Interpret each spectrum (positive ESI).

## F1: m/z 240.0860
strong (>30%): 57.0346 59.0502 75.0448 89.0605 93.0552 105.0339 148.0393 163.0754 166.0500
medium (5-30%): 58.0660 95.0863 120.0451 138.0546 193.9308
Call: Ion C11H14NO5+, likely [M+H]+ of C11H13NO5; structure open. Retention time: 7.1 min. Energy setting: 30.
Peak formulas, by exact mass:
  166.0500 C8H8NO3+
  163.0754 C10H11O2+
  148.0393 C8H6NO2+
  138.0546 C7H8NO2+
  120.0451 C7H6NO+
  105.0339 C7H5O+
  95.0863 C7H11+
  93.0552 C3H9O3+
  89.0605 C4H9O2+
  75.0448 C3H7O2+
  59.0502 C3H7O+
  58.0660 C3H8N+
  57.0346 C3H5O+

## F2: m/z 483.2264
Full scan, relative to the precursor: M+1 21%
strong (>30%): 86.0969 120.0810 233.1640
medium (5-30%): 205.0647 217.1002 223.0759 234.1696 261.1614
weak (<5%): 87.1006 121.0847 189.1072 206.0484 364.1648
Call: Composition C22H35N4O6S+; not identified further. Likely class: Polypeptides. Retention time: 7.7 min. Energy setting: 30.
Peak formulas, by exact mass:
  261.1614 C15H21N2O2+
  120.0810 C8H10N+
  86.0969 C5H12N+

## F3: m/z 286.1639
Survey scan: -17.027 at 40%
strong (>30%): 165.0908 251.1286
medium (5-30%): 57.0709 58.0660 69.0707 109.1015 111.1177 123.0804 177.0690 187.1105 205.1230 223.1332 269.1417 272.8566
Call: Ion C14H24NO5+, likely [M+NH4]+ of C14H20O5; structure open. Retention time: 7.9 min. Energy setting: 30.
Peak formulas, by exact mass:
  251.1286 C14H19O4+
  223.1332 C13H19O3+
  205.1230 C13H17O2+
  165.0908 C10H13O2+
  123.0804 C8H11O+
  111.1177 C8H15+
  109.1015 C8H13+
  69.0707 C5H9+
  57.0709 C4H9+

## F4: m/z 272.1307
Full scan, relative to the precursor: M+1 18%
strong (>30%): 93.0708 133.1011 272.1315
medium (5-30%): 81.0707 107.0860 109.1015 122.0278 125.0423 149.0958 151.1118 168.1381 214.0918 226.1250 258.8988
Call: Best ion formula, uncertain: C13H22NO3S+. Retention time: 8.7 min. Energy setting: 30.
Peak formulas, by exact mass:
  272.1315 C13H22NO3S+ (precursor)
  168.1381 C10H18NO+
  151.1118 C10H15O+
  149.0958 C10H13O+
  133.1011 C10H13+
  125.0423 C7H9S+
  122.0278 C3H8NO2S+
  109.1015 C8H13+
  107.0860 C8H11+
  93.0708 C7H9+
  81.0707 C6H9+

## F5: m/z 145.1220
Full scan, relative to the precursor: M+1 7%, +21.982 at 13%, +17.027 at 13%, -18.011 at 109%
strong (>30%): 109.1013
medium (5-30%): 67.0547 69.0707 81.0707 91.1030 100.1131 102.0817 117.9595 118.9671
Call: Ion C8H17O2+, likely [M+H]+ of C8H16O2; structure open. Retention time: 9.0 min. Energy setting: 30.
Peak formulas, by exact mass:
  109.1013 C8H13+
  81.0707 C6H9+
  69.0707 C5H9+
  67.0547 C5H7+
Possible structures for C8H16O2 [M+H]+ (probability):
  octanoate, CCCCCCCC(=O)O: 0.05
  8-Hydroxy-2-octanone, CC(=O)CCCCCCO: 0.04
  6-hydroxy-6-methylheptan-2-one, CC(=O)CCCC(C)(C)O: 0.04
  2,2-dimethylcyclohexane-1,4-diol, CC1(C)CC(O)CCC1O: 0.04
  1,4-cyclohexanedimethanol, OCC1CCC(CO)CC1: 0.03
  none of these: 0.80

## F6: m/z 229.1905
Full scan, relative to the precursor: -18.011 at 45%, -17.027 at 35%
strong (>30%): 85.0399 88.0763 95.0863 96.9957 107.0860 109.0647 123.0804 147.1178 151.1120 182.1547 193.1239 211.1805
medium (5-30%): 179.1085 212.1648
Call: Best ion formula, uncertain: C12H25N2O2+. Retention time: 9.3 min. Energy setting: 30.
Peak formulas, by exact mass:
  212.1648 C12H22NO2+
  211.1805 C12H23N2O+
  182.1547 C11H20NO+
  151.1120 C10H15O+
  147.1178 C11H15+
  123.0804 C8H11O+
  109.0647 C7H9O+
  107.0860 C8H11+
  95.0863 C7H11+
  88.0763 C4H10NO+
  85.0399 C3H5N2O+

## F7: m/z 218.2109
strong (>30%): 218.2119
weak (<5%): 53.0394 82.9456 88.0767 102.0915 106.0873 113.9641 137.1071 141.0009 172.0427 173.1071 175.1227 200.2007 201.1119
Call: Composition C12H28NO2+; not identified further. Retention time: 9.6 min. Energy setting: 30.
Peak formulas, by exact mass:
  218.2119 C12H28NO2+ (precursor)
  200.2007 C12H26NO+
  53.0394 C4H5+

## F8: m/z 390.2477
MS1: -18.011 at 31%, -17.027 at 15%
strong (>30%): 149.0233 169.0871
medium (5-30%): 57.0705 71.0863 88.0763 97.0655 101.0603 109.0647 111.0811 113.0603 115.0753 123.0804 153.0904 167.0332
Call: Composition C19H36NO7+; not identified further. Retention time: 9.6 min. Energy setting: 30.
Peak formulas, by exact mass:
  169.0871 C9H13O3+
  149.0233 C8H5O3+
  123.0804 C8H11O+
  115.0753 C6H11O2+
  113.0603 C6H9O2+
  111.0811 C7H11O+
  109.0647 C7H9O+
  101.0603 C5H9O2+
  97.0655 C6H9O+
  71.0863 C5H11+
  57.0705 C4H9+

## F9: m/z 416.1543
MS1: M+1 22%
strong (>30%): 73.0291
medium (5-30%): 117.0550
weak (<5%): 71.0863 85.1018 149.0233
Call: Best ion formula, uncertain: C18H26NO10+. Retention time: 10.1 min. Energy setting: 30.
Peak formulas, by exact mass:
  117.0550 C5H9O3+
  73.0291 C3H5O2+

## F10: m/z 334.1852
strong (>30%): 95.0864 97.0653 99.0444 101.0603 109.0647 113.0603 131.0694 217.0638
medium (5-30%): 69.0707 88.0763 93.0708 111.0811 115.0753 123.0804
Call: Composition C15H28NO7+; not identified further. Retention time: 10.2 min. Energy setting: 30.
Peak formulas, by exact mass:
  123.0804 C8H11O+
  115.0753 C6H11O2+
  113.0603 C6H9O2+
  111.0811 C7H11O+
  109.0647 C7H9O+
  101.0603 C5H9O2+
  99.0444 C5H7O2+
  97.0653 C6H9O+
  95.0864 C7H11+
  93.0708 C7H9+
  69.0707 C5H9+

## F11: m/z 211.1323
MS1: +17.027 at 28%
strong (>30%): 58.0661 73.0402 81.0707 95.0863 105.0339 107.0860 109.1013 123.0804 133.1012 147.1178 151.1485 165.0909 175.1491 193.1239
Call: Ion C12H19O3+, likely [M+H]+ of C12H18O3; structure open. Retention time: 10.3 min. Energy setting: 30.
Peak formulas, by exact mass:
  193.1239 C12H17O2+
  165.0909 C10H13O2+
  147.1178 C11H15+
  133.1012 C10H13+
  123.0804 C8H11O+
  109.1013 C8H13+
  107.0860 C8H11+
  105.0339 C7H5O+
  95.0863 C7H11+
  81.0707 C6H9+

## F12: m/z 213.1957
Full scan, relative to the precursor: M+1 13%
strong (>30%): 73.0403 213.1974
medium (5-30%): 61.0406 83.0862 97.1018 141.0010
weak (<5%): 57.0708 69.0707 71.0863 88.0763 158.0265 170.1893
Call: Ion C12H25N2O+, likely [M+H]+ of C12H24N2O; structure open. Retention time: 11.2 min. Energy setting: 30.
Peak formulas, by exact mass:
  213.1974 C12H25N2O+ (precursor)
  97.1018 C7H13+
  88.0763 C4H10NO+
  83.0862 C6H11+
  73.0403 C2H5N2O+
Possible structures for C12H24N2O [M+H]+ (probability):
  CCCCCCCCC=CCNC(N)=O (in silico): 0.11
  5-nonyl-4,5-dihydro-1,3-oxazol-2-amine, CCCCCCCCCC1CN=C(N)O1: 0.03
  none of these: 0.86

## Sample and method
Sample origin: Homo sapiens
MS platform: Agilent 6545 QTOF
Genotype: KDM2B knockdown (shKDM2B)
Material: breast cancer cells
Extract: 80% methanol
Strain: MDA-MB-231
Run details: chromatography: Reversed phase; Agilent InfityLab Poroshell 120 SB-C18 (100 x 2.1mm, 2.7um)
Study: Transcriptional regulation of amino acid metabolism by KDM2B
